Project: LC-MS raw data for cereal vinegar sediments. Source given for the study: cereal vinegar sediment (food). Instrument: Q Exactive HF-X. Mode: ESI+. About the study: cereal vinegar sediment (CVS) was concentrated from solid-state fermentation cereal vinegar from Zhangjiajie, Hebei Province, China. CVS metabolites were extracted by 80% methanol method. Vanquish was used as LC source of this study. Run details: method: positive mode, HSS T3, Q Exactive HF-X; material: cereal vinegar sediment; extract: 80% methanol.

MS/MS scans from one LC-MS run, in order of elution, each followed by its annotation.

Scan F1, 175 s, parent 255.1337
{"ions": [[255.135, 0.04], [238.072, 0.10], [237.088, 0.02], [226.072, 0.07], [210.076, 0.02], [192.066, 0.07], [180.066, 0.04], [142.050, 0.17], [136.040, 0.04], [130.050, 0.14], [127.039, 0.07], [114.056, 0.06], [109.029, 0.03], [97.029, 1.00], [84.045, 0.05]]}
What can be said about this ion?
The ion is C12H19N2O4+.

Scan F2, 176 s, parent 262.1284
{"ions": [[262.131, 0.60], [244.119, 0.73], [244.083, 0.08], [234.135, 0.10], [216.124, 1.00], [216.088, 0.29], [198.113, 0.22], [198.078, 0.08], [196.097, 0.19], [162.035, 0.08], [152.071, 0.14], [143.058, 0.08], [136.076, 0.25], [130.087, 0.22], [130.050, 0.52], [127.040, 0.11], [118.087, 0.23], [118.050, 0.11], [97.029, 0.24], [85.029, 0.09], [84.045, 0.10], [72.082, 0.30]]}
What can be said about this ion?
The ion is C11H20NO6+.
Candidates for C11H21NO7 [M+H-H2O]+, with the chance of each: N-(1-Deoxy-1-fructosyl)valine, CC(C)C(NCC1(O)OC(CO)C(O)C1O)C(=O)O: 8%; CC(C)C(NCC(=O)C(O)C(O)C(O)CO)C(=O)O: 4%; none of these: 88%

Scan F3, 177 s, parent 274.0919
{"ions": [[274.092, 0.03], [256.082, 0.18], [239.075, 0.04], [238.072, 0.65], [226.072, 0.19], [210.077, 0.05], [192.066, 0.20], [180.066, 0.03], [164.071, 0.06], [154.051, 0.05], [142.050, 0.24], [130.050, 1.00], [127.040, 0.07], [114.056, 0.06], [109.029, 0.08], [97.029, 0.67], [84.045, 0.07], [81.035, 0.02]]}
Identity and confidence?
The ion is C11H16NO7+. Likely class: Carboxylic acids and derivatives.

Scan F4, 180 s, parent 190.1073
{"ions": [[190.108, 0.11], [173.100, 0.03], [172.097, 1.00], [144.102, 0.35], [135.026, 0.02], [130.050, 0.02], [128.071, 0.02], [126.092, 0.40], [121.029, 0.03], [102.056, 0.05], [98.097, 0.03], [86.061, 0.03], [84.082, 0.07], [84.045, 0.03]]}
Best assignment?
The ion is C8H16NO4+.

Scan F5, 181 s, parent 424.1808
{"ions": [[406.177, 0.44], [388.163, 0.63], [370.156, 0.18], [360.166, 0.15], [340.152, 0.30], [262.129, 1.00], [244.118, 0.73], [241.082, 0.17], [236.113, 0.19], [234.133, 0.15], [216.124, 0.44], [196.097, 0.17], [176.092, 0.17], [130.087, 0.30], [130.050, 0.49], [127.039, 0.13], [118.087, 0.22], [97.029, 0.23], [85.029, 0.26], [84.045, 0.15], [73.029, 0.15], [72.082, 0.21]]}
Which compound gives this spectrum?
Ion formula probably C17H30NO11+.

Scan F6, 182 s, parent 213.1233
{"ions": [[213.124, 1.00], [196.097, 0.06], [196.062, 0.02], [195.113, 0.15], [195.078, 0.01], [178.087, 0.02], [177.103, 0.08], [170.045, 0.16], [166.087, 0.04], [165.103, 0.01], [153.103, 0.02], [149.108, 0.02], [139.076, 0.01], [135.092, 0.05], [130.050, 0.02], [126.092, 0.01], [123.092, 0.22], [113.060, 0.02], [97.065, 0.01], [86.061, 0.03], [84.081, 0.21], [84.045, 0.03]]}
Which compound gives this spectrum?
The ion is C10H17N2O3+.

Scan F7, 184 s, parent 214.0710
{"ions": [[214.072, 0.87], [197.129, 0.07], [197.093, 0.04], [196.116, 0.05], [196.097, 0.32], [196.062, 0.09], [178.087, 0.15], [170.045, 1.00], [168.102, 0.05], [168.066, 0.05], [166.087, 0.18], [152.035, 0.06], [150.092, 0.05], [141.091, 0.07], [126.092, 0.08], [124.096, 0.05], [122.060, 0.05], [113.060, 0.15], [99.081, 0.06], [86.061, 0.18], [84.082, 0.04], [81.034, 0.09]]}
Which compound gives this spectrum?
The ion is C9H12NO5+.

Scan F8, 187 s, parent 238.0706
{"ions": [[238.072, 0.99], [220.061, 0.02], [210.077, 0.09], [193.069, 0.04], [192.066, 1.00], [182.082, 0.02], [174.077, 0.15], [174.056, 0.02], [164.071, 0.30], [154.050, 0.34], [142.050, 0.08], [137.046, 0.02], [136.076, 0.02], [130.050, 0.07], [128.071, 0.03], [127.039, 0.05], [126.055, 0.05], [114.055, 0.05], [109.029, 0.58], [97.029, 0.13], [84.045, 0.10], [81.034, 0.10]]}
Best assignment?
The ion is C11H12NO5+.

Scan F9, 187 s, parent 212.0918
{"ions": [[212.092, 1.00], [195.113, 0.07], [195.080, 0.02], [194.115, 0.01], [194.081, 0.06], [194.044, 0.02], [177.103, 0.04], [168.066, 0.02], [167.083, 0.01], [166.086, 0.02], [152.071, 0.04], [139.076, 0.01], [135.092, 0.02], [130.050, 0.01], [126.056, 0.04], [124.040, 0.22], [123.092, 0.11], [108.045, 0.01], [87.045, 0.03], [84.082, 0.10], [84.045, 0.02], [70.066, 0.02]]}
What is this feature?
Ion C10H14NO4+, likely [M+H]+ of C10H13NO4; structure open.

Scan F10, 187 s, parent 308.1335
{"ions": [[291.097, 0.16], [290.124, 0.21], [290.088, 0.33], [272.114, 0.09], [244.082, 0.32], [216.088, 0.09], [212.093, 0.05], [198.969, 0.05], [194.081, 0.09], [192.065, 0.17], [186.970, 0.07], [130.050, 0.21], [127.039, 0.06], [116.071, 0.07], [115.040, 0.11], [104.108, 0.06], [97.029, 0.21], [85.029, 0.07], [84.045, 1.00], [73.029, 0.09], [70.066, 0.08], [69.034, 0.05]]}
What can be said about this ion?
The ion is C12H22NO8+.

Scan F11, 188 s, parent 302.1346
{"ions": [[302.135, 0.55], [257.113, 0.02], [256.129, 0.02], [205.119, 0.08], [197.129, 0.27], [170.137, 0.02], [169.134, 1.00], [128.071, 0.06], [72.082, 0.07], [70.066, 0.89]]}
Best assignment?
Ion formula probably C12H20N3O6+.

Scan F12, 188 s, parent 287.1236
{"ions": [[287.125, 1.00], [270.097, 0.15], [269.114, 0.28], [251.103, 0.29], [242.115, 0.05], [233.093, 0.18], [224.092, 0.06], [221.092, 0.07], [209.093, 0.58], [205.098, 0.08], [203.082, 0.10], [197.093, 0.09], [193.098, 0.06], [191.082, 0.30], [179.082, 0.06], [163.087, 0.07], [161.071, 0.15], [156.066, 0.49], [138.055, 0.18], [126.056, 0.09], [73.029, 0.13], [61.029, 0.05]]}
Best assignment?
Ion C12H19N2O6+, likely [M+H]+ of C12H18N2O6; structure open.

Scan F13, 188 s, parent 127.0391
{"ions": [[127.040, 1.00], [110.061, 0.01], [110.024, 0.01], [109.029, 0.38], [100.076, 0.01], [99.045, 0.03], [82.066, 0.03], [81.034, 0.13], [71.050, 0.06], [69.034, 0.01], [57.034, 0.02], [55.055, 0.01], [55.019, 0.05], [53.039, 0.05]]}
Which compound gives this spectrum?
The ion is C6H7O3+.

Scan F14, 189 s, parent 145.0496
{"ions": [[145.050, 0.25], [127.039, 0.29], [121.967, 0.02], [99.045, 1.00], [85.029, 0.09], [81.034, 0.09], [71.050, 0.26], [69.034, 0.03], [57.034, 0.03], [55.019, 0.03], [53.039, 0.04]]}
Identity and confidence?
The ion is C6H9O4+.

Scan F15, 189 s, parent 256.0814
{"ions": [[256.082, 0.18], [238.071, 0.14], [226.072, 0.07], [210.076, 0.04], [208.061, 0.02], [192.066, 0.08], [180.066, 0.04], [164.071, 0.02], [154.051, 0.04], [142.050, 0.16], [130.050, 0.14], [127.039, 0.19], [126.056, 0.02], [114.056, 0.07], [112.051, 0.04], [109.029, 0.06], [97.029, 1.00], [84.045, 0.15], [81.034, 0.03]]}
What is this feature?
The ion is C11H14NO6+.

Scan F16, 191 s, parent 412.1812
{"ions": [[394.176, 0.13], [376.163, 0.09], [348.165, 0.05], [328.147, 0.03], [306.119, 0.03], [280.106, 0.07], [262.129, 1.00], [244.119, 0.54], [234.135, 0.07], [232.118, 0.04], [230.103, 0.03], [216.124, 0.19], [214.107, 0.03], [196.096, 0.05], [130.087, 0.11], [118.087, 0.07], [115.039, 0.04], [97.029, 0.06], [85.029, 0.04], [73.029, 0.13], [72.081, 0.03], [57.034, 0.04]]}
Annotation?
Ion C16H30NO11+, likely [M+H]+ of C16H29NO11; structure open. Likely class: Carboxylic acids and derivatives.

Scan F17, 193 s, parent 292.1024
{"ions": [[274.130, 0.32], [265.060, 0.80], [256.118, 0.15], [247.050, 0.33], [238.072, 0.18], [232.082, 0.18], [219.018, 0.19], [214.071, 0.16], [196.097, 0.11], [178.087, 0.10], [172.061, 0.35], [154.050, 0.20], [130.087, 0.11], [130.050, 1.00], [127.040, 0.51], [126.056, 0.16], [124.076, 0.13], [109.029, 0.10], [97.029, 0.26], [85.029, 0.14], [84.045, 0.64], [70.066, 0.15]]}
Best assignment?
The ion is C11H18NO8+.

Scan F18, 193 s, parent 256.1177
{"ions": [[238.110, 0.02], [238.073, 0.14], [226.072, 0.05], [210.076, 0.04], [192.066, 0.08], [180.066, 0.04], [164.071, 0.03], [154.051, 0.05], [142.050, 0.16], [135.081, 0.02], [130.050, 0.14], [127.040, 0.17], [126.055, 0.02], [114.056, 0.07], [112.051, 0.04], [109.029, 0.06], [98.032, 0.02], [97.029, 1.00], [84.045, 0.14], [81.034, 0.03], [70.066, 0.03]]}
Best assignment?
The ion is C12H18NO5+.

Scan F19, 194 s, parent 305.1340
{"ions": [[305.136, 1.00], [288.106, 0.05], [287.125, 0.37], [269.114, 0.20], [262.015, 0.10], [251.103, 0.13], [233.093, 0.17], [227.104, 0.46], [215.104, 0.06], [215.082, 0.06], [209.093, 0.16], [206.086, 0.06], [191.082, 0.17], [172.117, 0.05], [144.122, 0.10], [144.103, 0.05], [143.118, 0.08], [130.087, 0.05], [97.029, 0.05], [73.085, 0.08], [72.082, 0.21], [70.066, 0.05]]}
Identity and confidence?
Level 4: C12H21N2O7+.

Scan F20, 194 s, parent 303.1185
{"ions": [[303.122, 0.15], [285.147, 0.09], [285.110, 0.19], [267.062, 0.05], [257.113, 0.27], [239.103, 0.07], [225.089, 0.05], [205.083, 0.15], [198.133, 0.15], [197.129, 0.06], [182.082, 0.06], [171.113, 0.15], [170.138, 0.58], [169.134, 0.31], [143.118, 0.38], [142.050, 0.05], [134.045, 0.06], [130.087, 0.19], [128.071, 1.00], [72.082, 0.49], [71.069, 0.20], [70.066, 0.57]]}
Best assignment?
Ion C12H19N2O7+, likely [M+H]+ of C12H18N2O7; structure open.

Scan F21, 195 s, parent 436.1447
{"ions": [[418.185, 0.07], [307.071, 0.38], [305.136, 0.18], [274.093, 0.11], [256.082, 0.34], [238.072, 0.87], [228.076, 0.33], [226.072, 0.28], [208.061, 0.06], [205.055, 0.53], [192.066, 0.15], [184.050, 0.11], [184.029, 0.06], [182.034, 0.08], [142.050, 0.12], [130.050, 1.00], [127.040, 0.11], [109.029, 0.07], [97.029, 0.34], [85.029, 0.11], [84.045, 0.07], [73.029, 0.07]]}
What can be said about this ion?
The ion is C17H26NO12+.

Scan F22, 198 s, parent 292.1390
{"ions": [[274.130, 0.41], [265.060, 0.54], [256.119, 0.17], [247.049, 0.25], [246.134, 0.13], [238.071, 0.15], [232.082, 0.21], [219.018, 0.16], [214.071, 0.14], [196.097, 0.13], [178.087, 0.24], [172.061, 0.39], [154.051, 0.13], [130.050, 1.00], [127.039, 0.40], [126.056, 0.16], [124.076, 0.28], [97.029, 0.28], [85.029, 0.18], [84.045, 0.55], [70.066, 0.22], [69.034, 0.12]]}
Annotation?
The ion is C12H22NO7+.

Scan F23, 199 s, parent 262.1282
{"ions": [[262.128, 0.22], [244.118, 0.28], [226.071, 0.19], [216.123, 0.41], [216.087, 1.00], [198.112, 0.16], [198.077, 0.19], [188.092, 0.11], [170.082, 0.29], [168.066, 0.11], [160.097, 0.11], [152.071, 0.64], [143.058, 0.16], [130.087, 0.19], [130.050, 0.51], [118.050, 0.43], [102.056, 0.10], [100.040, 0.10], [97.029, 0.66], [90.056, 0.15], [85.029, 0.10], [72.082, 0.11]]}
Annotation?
The ion is C11H20NO6+. Likely class: Carboxylic acids and derivatives.

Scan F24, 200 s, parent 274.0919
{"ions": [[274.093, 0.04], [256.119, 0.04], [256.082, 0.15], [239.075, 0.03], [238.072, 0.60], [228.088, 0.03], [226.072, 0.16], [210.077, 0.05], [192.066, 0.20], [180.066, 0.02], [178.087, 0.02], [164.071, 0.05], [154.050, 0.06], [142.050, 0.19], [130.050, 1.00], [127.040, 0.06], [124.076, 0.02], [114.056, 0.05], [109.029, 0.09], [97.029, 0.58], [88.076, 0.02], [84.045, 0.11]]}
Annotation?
The ion is C11H16NO7+.
Candidates for C11H17NO8 [M+H-H2O]+, with the chance of each: N-Fructosyl pyroglutamate, O=C(O)C1CCC(=O)N1CC1(O)OC(CO)C(O)C1O: 12%; O=C(O)C1CCC(=O)N1CC1(O)OCC(O)C(O)C1O: 7%; O=C(CN1C(=O)CCC1C(=O)O)C(O)C(O)C(O)CO: 4%; none of these: 77%

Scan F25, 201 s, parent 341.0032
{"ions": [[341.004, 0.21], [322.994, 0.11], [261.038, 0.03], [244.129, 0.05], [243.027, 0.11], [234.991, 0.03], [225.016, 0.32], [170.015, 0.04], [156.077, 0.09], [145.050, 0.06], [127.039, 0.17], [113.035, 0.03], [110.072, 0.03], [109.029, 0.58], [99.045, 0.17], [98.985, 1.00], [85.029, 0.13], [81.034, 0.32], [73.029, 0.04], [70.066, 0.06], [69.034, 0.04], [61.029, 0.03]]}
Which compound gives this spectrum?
Ion C6H15O12P2+, likely [M+H]+ of C6H14O12P2; structure open. Likely class: Organooxygen compounds.
Candidates for C6H14O12P2 [M+H]+, with the chance of each: 1,6-di-O-phosphono-fructose, O=C(COP(=O)(O)O)C(O)C(O)C(O)COP(=O)(O)O: 16%; Fosfructose, O=P(O)(O)OCC1OC(O)(COP(=O)(O)O)C(O)C1O: 14%; 1D-Myo-inositol 1,3-bisphosphate, O=P(O)(O)OC1C(O)C(O)C(O)C(OP(=O)(O)O)C1O: 9%; Glucose-1,6-diphosphate, O=P(O)(O)OCC1OC(OP(=O)(O)O)C(O)C(O)C1O: 7%; O=P(O)(O)OCC1OC(O)C(OP(=O)(O)O)C(O)C1O (in silico): 4%; none of these: 50%
